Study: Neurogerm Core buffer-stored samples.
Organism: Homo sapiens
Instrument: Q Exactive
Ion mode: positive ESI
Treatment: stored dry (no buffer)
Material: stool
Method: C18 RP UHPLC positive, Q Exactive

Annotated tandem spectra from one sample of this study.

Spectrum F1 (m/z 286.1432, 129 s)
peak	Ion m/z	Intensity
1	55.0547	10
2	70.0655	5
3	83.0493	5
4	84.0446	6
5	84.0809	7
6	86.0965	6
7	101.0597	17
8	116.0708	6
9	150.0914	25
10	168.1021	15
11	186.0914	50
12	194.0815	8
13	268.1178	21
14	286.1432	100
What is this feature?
The ion is C17H20NO3+. (p = 1.00).
Peak assignments: 55.0547 C4H7+; 70.0655 C4H8N+; 83.0493 C5H7O+; 84.0446 C4H6NO+; 84.0809 C5H10N+; 86.0965 C5H12N+; 101.0597 C5H9O2+; 116.0708 C5H10NO2+; 150.0914 C9H12NO+; 168.1021 C9H14NO2+; 186.0914 C12H12NO+; 194.0815 C10H12NO3+; 286.1432 C17H20NO3+ precursor

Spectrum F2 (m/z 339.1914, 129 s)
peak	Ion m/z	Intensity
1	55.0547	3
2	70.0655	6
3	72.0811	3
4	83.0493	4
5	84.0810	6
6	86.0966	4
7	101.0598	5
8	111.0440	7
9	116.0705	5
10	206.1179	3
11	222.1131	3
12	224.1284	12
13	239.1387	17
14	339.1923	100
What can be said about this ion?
Tentative composition C17H27N2O5+. (p = 0.53).
Peak assignments: 55.0547 C4H7+; 70.0655 C4H8N+; 72.0811 C4H10N+; 83.0493 C5H7O+; 84.0810 C5H10N+; 86.0966 C5H12N+; 101.0598 C5H9O2+; 111.0440 C6H7O2+; 116.0705 C5H10NO2+; 206.1179 C12H16NO2+; 222.1131 C12H16NO3+; 224.1284 C12H18NO3+; 239.1387 C12H19N2O3+; 339.1923 C17H27N2O5+ precursor

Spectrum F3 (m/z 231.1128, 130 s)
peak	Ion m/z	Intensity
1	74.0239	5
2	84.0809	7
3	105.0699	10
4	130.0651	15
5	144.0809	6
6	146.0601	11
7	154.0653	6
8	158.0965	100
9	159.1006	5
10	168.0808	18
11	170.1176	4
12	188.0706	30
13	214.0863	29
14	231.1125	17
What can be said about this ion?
Tetrahydroharman-3-carboxylic acid, C13H14N2O2, [M+H]+, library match (level 2). SMILES CC1NC(C(=O)O)Cc2c1[nH]c1ccccc21 A positional isomer or stereoisomer could give the same spectrum. Class: Alkaloids and derivatives > Harmala alkaloids.
Peak assignments: 74.0239 C2H4NO2+; 130.0651 C9H8N+ indolylmethyl (quinolinium); 144.0809 C10H10N+; 146.0601 C9H8NO+; 154.0653 C11H8N+; 158.0965 C11H12N+; 168.0808 C12H10N+; 188.0706 C11H10NO2+; 214.0863 C13H12NO2+; 231.1125 C13H15N2O2+ precursor

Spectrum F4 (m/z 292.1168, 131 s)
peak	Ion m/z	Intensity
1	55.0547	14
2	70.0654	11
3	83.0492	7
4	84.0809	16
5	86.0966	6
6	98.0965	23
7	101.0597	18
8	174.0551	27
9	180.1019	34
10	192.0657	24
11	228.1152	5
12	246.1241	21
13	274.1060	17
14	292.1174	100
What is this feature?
Tentative composition C15H18NO5+. (p = 0.65).
Peak assignments: 55.0547 C4H7+; 70.0654 C4H8N+; 83.0492 C5H7O+; 84.0809 C5H10N+; 86.0966 C5H12N+; 98.0965 C6H12N+; 101.0597 C5H9O2+; 174.0551 C10H8NO2+; 180.1019 C10H14NO2+; 192.0657 C10H10NO3+; 274.1060 C15H16NO4+; 292.1174 C15H18NO5+ precursor

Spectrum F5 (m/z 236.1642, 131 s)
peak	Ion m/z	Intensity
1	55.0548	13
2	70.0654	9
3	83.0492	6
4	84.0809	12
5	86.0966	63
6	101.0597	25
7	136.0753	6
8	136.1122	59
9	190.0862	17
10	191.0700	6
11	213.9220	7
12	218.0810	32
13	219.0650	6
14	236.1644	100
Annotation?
The ion is C14H22NO2+. (p = 0.98).
Peak assignments: 55.0548 C4H7+; 70.0654 C4H8N+; 83.0492 C5H7O+; 84.0809 C5H10N+; 86.0966 C5H12N+; 101.0597 C5H9O2+; 136.0753 C8H10NO+; 136.1122 C9H14N+; 236.1644 C14H22NO2+ precursor

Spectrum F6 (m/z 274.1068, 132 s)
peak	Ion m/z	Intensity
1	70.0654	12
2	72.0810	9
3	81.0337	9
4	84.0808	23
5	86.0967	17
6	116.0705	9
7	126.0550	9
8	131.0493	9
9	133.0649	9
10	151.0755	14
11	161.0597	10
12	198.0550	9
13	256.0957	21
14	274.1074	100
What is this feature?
Tentative composition C15H16NO4+. (p = 0.87).
Peak assignments: 70.0654 C4H8N+; 72.0810 C4H10N+; 81.0337 C5H5O+; 84.0808 C5H10N+; 116.0705 C5H10NO2+; 126.0550 C6H8NO2+; 131.0493 C9H7O+; 133.0649 C9H9O+; 151.0755 C9H11O2+; 161.0597 C10H9O2+; 198.0550 C12H8NO2+; 256.0957 C15H14NO3+; 274.1074 C15H16NO4+ precursor

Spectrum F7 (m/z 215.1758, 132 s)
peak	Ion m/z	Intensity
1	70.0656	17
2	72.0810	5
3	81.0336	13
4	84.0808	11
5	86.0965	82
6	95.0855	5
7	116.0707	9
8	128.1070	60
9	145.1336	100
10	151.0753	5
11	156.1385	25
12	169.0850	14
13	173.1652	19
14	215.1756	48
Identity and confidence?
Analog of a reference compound (CCC(=O)NCCCCCNC(C)=O); mass difference +14.0157, +CH2. So [M+H]+ of C11H22N2O2. Reads as one more CH2 (methylated form or homolog). Treat the relationship as a lead only.
Peak assignments: 70.0656 C4H8N+; 72.0810 C4H10N+; 84.0808 C5H10N+; 86.0965 C5H12N+; 116.0707 C5H10NO2+; 128.1070 C7H14NO+; 145.1336 C7H17N2O+; 156.1385 C9H18NO+; 173.1652 C9H21N2O+; 215.1756 C11H23N2O2+ precursor

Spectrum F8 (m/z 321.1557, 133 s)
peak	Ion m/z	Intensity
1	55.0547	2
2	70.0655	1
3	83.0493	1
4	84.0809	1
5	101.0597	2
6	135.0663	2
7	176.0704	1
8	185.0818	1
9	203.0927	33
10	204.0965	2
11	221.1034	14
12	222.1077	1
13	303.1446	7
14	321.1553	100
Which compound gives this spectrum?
Level 4: C15H20N4O4 | [M+H]+.
Peak assignments: 55.0547 C4H7+; 101.0597 C5H9O2+; 135.0663 C6H7N4+; 203.0927 C10H11N4O+; 221.1034 C10H13N4O2+; 303.1446 C15H19N4O3+; 321.1553 C15H21N4O4+ precursor

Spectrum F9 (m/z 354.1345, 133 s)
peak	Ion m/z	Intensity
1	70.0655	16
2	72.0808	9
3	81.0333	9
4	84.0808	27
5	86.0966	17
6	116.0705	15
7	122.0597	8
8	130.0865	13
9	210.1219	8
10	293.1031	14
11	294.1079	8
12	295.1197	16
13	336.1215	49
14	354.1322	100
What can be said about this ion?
The ion is best explained as C20H20NO5+.
Peak assignments: 70.0655 C4H8N+; 72.0808 C4H10N+; 81.0333 C5H5O+; 84.0808 C5H10N+; 86.0966 C5H12N+; 116.0705 C5H10NO2+; 122.0597 C7H8NO+; 130.0865 C6H12NO2+; 293.1031 C18H15NO3+•; 295.1197 C18H17NO3+•; 336.1215 C20H18NO4+; 354.1322 C20H20NO5+ precursor

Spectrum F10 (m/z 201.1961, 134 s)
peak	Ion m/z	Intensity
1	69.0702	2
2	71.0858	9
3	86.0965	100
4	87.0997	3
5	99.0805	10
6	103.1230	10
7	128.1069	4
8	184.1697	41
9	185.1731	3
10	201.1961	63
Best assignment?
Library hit: CCCCCC(=O)NCCCCCN; C11H24N2O; [M+H]+. Isomers are not excluded.
Peak assignments: 69.0702 C5H9+; 71.0858 C5H11+ (*CCCCC); 86.0965 C5H12N+ (*CCCCCN); 99.0805 C6H11O+ (*C(=O)CCCCC); 103.1230 C5H15N2+ (*NCCCCCN); 128.1069 C7H14NO+ (*CNC(=O)CCCCC); 184.1697 C11H22NO+; 201.1961 C11H25N2O+ precursor

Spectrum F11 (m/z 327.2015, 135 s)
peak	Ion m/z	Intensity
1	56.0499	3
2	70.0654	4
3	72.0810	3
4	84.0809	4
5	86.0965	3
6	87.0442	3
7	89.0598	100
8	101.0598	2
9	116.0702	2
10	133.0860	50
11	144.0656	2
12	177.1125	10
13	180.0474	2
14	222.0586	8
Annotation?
Best structure, with high confidence: heptaethylene glycol, OCCOCCOCCOCCOCCOCCOCCO (C14H30O8, [M+H]+). (p = 0.95).
Chance of each structure for C14H30O8 [M+H]+: heptaethylene glycol, OCCOCCOCCOCCOCCOCCOCCO (95%); other (5%)
Peak assignments: 89.0598 C4H9O2+ (*CCOCCO); 133.0860 C6H13O3+ (*CCOCCOCCO); 177.1125 C8H17O4+ (*CCOCCOCCOCCO)

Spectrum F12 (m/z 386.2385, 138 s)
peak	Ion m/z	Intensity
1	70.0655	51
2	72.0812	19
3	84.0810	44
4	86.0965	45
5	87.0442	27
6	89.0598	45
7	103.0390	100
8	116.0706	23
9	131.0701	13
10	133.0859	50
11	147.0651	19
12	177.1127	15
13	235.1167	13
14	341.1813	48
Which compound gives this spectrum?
The ion is C16H36NO9+. (p = 0.96).
Peak assignments: 87.0442 C4H7O2+; 89.0598 C4H9O2+; 103.0390 C4H7O3+; 131.0701 C6H11O3+; 133.0859 C6H13O3+; 147.0651 C6H11O4+; 177.1127 C8H17O4+; 341.1813 C14H29O9+

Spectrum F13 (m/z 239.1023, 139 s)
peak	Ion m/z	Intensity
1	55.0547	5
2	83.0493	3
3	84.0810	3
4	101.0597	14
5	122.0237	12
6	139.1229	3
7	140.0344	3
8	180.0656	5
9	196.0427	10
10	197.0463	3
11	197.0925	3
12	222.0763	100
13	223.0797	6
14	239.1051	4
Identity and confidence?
The ion is C11H15N2O4+. (p = 0.97).
Peak assignments: 55.0547 C4H7+; 101.0597 C5H9O2+; 122.0237 C6H4NO2+; 180.0656 C9H10NO3+; 222.0763 C11H12NO4+; 239.1051 C11H15N2O4+ precursor

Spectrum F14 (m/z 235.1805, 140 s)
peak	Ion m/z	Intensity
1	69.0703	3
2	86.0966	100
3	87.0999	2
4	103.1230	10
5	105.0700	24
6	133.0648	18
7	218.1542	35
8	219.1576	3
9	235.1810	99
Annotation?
Likely formula C14H22N2O ([M+H]+, ion C14H23N2O+). (p = 0.97).
Chance of each structure for C14H22N2O [M+H]+: N-(5-aminopentyl)-3-phenylpropanamide, NCCCCCNC(=O)CCc1ccccc1 (in silico) (13%); N-(5-aminopentyl)-2-(4-methylphenyl)acetamide, Cc1ccc(CC(=O)NCCCCCN)cc1 (4%); other (83%)
Peak assignments: 86.0966 C5H12N+; 103.1230 C5H15N2+; 105.0700 C8H9+; 133.0648 C9H9O+; 218.1542 C14H20NO+; 235.1810 C14H23N2O+ precursor

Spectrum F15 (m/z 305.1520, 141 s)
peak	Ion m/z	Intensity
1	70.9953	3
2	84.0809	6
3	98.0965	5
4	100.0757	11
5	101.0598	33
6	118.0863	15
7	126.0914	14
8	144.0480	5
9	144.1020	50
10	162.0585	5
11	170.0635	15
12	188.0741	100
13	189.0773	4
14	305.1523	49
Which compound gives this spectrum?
Likely formula C13H24N2O4S ([M+H]+, ion C13H25N2O4S+). (p = 0.80).
Peak assignments: 84.0809 C5H10N+; 98.0965 C6H12N+; 100.0757 C5H10NO+; 101.0598 C5H9O2+; 118.0863 C5H12NO2+; 126.0914 C7H12NO+; 144.0480 C6H10NOS+; 144.1020 C7H14NO2+; 162.0585 C6H12NO2S+; 170.0635 C8H12NOS+; 188.0741 C8H14NO2S+; 305.1523 C13H25N2O4S+ precursor

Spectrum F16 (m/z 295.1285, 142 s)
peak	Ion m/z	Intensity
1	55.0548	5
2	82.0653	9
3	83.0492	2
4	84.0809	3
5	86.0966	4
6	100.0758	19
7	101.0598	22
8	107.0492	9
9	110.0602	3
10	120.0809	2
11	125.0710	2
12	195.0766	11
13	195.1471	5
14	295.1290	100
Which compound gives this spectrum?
Tentative composition C14H19N2O5+. (p = 0.69).
Peak assignments: 55.0548 C4H7+; 82.0653 C5H8N+; 83.0492 C5H7O+; 84.0809 C5H10N+; 86.0966 C5H12N+; 100.0758 C5H10NO+; 101.0598 C5H9O2+; 107.0492 C7H7O+; 110.0602 C6H8NO+; 120.0809 C8H10N+; 125.0710 C6H9N2O+; 195.0766 C9H11N2O3+; 295.1290 C14H19N2O5+ precursor

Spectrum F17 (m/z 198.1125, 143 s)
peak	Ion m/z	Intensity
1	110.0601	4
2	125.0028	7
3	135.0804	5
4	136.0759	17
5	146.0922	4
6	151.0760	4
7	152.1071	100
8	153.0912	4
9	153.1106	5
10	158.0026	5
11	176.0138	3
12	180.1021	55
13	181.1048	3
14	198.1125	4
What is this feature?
Likely formula C10H15NO3 ([M+H]+, ion C10H16NO3+). (p = 0.72).
Peak assignments: 135.0804 C9H11O+; 136.0759 C8H10NO+; 152.1071 C9H14NO+; 153.0912 C9H13O2+; 180.1021 C10H14NO2+; 198.1125 C10H16NO3+ precursor

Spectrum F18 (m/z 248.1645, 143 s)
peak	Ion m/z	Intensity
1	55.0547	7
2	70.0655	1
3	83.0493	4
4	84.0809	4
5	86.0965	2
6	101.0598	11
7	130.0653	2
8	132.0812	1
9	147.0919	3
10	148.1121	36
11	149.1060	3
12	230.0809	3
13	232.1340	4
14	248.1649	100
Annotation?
The ion is C15H22NO2+. (p = 1.00).
Peak assignments: 55.0547 C4H7+; 70.0655 C4H8N+; 83.0493 C5H7O+; 84.0809 C5H10N+; 86.0965 C5H12N+; 101.0598 C5H9O2+; 130.0653 C9H8N+; 132.0812 C9H10N+; 148.1121 C10H14N+; 232.1340 C14H18NO2+; 248.1649 C15H22NO2+ precursor

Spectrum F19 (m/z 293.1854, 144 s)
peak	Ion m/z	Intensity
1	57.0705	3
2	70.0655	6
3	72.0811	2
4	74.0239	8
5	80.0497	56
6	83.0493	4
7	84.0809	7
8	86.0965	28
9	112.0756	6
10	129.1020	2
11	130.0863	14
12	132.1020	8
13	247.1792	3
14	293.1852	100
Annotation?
The ion is C16H25N2O3+. Likely class: Carboxylic acids and derivatives. (p = 0.96).
Chance of each structure for C16H25N2O3 [M]+: CC(C)CC(NC(=O)CCCC[n+]1ccccc1)C(=O)O (20%); other (80%)
Peak assignments: 57.0705 C4H9+; 70.0655 C4H8N+; 72.0811 C4H10N+; 74.0239 C2H4NO2+; 80.0497 C5H6N+; 83.0493 C5H7O+; 84.0809 C5H10N+; 86.0965 C5H12N+; 112.0756 C6H10NO+; 129.1020 C6H13N2O+; 130.0863 C6H12NO2+; 132.1020 C6H14NO2+; 247.1792 C15H23N2O+; 293.1852 C16H25N2O3+ precursor

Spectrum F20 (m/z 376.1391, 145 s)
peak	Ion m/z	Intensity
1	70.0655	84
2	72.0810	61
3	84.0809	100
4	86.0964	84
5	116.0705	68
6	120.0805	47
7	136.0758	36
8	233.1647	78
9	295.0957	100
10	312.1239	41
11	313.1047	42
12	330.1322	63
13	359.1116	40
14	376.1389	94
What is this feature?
The ion is C19H22NO7+. (p = 0.98).
Peak assignments: 70.0655 C4H8N+; 72.0810 C4H10N+; 84.0809 C5H10N+; 86.0964 C5H12N+; 116.0705 C5H10NO2+; 120.0805 C8H10N+; 136.0758 C8H10NO+; 295.0957 C18H15O4+; 312.1239 C18H18NO4+; 330.1322 C18H20NO5+; 359.1116 C19H19O7+; 376.1389 C19H22NO7+ precursor

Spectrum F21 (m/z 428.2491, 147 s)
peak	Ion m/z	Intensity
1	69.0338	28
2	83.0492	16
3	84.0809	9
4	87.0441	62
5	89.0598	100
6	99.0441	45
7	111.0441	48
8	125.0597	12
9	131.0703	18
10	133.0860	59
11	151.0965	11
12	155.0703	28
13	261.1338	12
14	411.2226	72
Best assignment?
Likely formula C18H34O10 ([M+NH4]+, ion C18H38NO10+). (p = 0.97).
Peak assignments: 69.0338 C4H5O+; 83.0492 C5H7O+; 87.0441 C4H7O2+; 89.0598 C4H9O2+; 99.0441 C5H7O2+; 111.0441 C6H7O2+; 125.0597 C7H9O2+; 131.0703 C6H11O3+; 133.0860 C6H13O3+; 151.0965 C6H15O4+; 155.0703 C8H11O3+; 411.2226 C18H35O10+

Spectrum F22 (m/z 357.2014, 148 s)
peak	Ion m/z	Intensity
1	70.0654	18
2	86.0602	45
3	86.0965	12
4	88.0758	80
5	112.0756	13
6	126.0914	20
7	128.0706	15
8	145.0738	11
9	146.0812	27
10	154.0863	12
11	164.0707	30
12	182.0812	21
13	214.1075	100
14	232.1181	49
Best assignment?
The ion is C17H29N2O6+. Another ion of the same compound would help confirm this. (p = 0.92).
Peak assignments: 70.0654 C4H8N+; 86.0602 C4H8NO+; 86.0965 C5H12N+; 88.0758 C4H10NO+; 112.0756 C6H10NO+; 126.0914 C7H12NO+; 128.0706 C6H10NO2+; 146.0812 C6H12NO3+; 154.0863 C8H12NO2+; 164.0707 C9H10NO2+; 182.0812 C9H12NO3+; 214.1075 C10H16NO4+; 232.1181 C10H18NO5+

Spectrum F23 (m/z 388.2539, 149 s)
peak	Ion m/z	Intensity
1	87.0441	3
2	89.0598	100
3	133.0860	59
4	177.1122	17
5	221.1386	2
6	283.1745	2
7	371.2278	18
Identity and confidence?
Best structure, with high confidence: Octaethylene glycol, OCCOCCOCCOCCOCCOCCOCCOCCO (C16H34O9, [M+NH4]+). Likely class: Organooxygen compounds. (p = 0.91).
Chance of each structure for C16H34O9 [M+NH4]+: Octaethylene glycol, OCCOCCOCCOCCOCCOCCOCCOCCO (91%); other (9%)
Peak assignments: 89.0598 C4H9O2+ (*CCOCCO); 133.0860 C6H13O3+ (*CCOCCOCCO); 177.1122 C8H17O4+ (*CCOCCOCCOCCO); 371.2278 C16H35O9+

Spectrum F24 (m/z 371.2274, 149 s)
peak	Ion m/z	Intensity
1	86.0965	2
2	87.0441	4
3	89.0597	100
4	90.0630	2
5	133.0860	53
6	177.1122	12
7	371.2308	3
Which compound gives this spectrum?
Best structure, with high confidence: Octaethylene glycol, OCCOCCOCCOCCOCCOCCOCCOCCO (C16H34O9, [M+H]+). Likely class: Organooxygen compounds. (p = 0.92).
Chance of each structure for C16H34O9 [M+H]+: Octaethylene glycol, OCCOCCOCCOCCOCCOCCOCCOCCO (92%); other (8%)
Peak assignments: 89.0597 C4H9O2+ (*CCOCCO); 133.0860 C6H13O3+ (*CCOCCOCCO); 177.1122 C8H17O4+ (*CCOCCOCCOCCO); 371.2308 C16H35O9+ precursor

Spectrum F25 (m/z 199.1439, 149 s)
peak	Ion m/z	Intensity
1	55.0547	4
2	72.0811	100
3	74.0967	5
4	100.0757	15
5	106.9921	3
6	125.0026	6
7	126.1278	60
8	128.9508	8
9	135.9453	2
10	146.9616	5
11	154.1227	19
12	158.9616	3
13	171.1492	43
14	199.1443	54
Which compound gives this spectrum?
The ion is C10H19N2O2+. (p = 1.00).
Peak assignments: 55.0547 C4H7+; 72.0811 C4H10N+; 74.0967 C4H12N+; 100.0757 C5H10NO+; 126.1278 C8H16N+; 154.1227 C9H16NO+; 171.1492 C9H19N2O+; 199.1443 C10H19N2O2+ precursor

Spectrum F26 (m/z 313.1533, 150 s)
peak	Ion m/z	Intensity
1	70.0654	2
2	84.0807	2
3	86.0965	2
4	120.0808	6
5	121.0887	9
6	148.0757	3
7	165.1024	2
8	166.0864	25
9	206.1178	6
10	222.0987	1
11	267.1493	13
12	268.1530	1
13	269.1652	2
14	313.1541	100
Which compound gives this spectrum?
Likely formula C18H20N2O3 ([M+H]+, ion C18H21N2O3+). (p = 0.97).
Chance of each structure for C18H20N2O3 [M+H]+: Phe-Phe, NC(Cc1ccccc1)C(=O)NC(Cc1ccccc1)C(=O)O (29%); other (71%)
Peak assignments: 70.0654 C4H8N+; 84.0807 C5H10N+; 86.0965 C5H12N+; 120.0808 C8H10N+; 121.0887 C8H11N+•; 148.0757 C9H10NO+; 165.1024 C9H13N2O+; 166.0864 C9H12NO2+; 206.1178 C12H16NO2+; 267.1493 C17H19N2O+; 269.1652 C17H21N2O+; 313.1541 C18H21N2O3+ precursor

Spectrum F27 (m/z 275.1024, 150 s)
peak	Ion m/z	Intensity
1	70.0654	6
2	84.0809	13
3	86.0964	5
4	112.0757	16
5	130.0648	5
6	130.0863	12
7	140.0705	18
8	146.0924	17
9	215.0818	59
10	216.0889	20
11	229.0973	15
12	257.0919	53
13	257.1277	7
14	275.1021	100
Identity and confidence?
Likely formula C14H14N2O4 ([M+H]+, ion C14H15N2O4+). (p = 0.87).
Peak assignments: 70.0654 C4H8N+; 84.0809 C5H10N+; 112.0757 C6H10NO+; 130.0648 C9H8N+; 140.0705 C7H10NO2+; 215.0818 C12H11N2O2+; 216.0889 C12H12N2O2+•; 229.0973 C13H13N2O2+; 257.0919 C14H13N2O3+; 275.1021 C14H15N2O4+ precursor

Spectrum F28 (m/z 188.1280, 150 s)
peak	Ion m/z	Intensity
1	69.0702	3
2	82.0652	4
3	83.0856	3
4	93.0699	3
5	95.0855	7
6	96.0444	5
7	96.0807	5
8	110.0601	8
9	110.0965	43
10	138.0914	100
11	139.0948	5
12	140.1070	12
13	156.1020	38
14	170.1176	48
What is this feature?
Likely formula C9H17NO3 ([M+H]+, ion C9H18NO3+). (p = 0.99).
Peak assignments: 82.0652 C5H8N+; 95.0855 C7H11+; 96.0444 C5H6NO+; 96.0807 C6H10N+; 110.0601 C6H8NO+; 110.0965 C7H12N+; 138.0914 C8H12NO+; 140.1070 C8H14NO+; 156.1020 C8H14NO2+; 170.1176 C9H16NO2+

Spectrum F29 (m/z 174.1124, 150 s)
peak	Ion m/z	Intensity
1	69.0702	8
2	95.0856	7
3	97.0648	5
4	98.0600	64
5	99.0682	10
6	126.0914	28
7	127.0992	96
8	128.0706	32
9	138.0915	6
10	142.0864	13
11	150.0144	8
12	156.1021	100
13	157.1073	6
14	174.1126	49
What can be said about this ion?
Likely formula C8H15NO3 ([M+H]+, ion C8H16NO3+). (p = 0.82).
Peak assignments: 69.0702 C5H9+; 95.0856 C7H11+; 97.0648 C6H9O+; 98.0600 C5H8NO+; 126.0914 C7H12NO+; 128.0706 C6H10NO2+; 138.0915 C8H12NO+; 142.0864 C7H12NO2+; 156.1021 C8H14NO2+; 174.1126 C8H16NO3+ precursor

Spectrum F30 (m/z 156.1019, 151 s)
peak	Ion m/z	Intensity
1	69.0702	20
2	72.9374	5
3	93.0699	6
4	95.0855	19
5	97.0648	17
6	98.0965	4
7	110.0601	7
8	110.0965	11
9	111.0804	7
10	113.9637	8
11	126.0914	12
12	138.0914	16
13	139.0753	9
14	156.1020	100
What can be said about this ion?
The ion is C8H14NO2+. (p = 0.99).
Peak assignments: 69.0702 C5H9+; 93.0699 C7H9+; 95.0855 C7H11+; 97.0648 C6H9O+; 98.0965 C6H12N+; 110.0601 C6H8NO+; 110.0965 C7H12N+; 111.0804 C7H11O+; 126.0914 C7H12NO+; 138.0914 C8H12NO+; 139.0753 C8H11O2+; 156.1020 C8H14NO2+ precursor
